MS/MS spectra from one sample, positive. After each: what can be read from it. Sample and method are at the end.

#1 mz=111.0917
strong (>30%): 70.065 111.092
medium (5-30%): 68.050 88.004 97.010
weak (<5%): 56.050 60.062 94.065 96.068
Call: The ion is C6H11N2+. (p = 1.00). Observed at 1187 s.

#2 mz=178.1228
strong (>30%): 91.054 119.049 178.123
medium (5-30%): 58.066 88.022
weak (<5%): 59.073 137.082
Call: The ion is C11H16NO+. (p = 1.00). Observed at 1193 s.
Structure candidates for C11H16NO [M]+, most likely first: trimethyl(phenacyl)azanium, C[N+](C)(C)CC(=O)c1ccccc1, p=0.45; (4-formylphenyl)methyl-trimethylazanium, C[N+](C)(C)Cc1ccc(C=O)cc1, p=0.07; trimethyl-(2-oxo-1-phenylethyl)azanium, C[N+](C)(C)C(C=O)c1ccccc1, p=0.04; not listed, p=0.44

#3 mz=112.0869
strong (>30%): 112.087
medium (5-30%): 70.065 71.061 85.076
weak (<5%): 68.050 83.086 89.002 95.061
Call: The ion is C5H10N3+. (p = 1.00). Observed at 1196 s.

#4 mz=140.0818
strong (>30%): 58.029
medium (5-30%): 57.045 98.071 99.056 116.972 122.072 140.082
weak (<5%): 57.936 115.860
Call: The ion is C6H10N3O+. (p = 1.00). Observed at 1198 s.

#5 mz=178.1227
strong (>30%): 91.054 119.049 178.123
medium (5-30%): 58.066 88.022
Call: The ion is C11H16NO+. (p = 1.00). Observed at 1201 s.
Structure candidates for C11H16NO [M]+, most likely first: trimethyl(phenacyl)azanium, C[N+](C)(C)CC(=O)c1ccccc1, p=0.45; (4-formylphenyl)methyl-trimethylazanium, C[N+](C)(C)Cc1ccc(C=O)cc1, p=0.07; trimethyl-(2-oxo-1-phenylethyl)azanium, C[N+](C)(C)C(C=O)c1ccccc1, p=0.04; not listed, p=0.44

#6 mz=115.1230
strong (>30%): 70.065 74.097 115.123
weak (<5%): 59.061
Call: The ion is C6H15N2+. Class: Organonitrogen compounds. (p = 1.00). Observed at 1201 s.

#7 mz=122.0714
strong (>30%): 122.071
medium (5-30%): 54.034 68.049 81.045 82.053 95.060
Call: The ion is C6H8N3+. (p = 1.00). Observed at 1205 s.

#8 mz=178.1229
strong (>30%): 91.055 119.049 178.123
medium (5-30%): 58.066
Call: The ion is C11H16NO+. Class: Benzene and substituted derivatives. (p = 1.00). Observed at 1209 s.
Structure candidates for C11H16NO [M]+, most likely first: (3-formylphenyl)methyl-trimethylazanium, C[N+](C)(C)Cc1cccc(C=O)c1, p=0.34; (2-formylphenyl)methyl-trimethylazanium, C[N+](C)(C)Cc1ccccc1C=O, p=0.27; trimethyl(phenacyl)azanium, C[N+](C)(C)CC(=O)c1ccccc1, p=0.16; (4-formylphenyl)methyl-trimethylazanium, C[N+](C)(C)Cc1ccc(C=O)cc1, p=0.04; not listed, p=0.19

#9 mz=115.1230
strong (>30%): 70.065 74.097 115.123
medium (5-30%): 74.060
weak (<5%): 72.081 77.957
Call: The ion is C6H15N2+. (p = 1.00). Observed at 1212 s.

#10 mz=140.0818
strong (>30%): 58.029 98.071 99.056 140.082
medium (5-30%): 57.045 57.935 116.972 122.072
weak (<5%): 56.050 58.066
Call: The ion is C6H10N3O+. (p = 1.00). Observed at 1215 s.

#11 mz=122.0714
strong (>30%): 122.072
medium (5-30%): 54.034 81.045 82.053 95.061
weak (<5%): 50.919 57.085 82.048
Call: The ion is C6H8N3+. (p = 1.00). Observed at 1215 s.

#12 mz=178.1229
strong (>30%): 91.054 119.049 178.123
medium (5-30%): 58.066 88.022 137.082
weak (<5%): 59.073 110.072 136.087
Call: The ion is C11H16NO+. (p = 1.00). Observed at 1218 s.
Structure candidates for C11H16NO [M]+, most likely first: trimethyl(phenacyl)azanium, C[N+](C)(C)CC(=O)c1ccccc1, p=0.45; (4-formylphenyl)methyl-trimethylazanium, C[N+](C)(C)Cc1ccc(C=O)cc1, p=0.07; trimethyl-(2-oxo-1-phenylethyl)azanium, C[N+](C)(C)C(C=O)c1ccccc1, p=0.04; not listed, p=0.44

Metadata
Organism: Camellia sinensis
Mass spectrometer: Thermo Q-Exactive Focus
Material: dark tea leaves
Data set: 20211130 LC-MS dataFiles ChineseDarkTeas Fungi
Keywords: Chinese dark teas, fungi
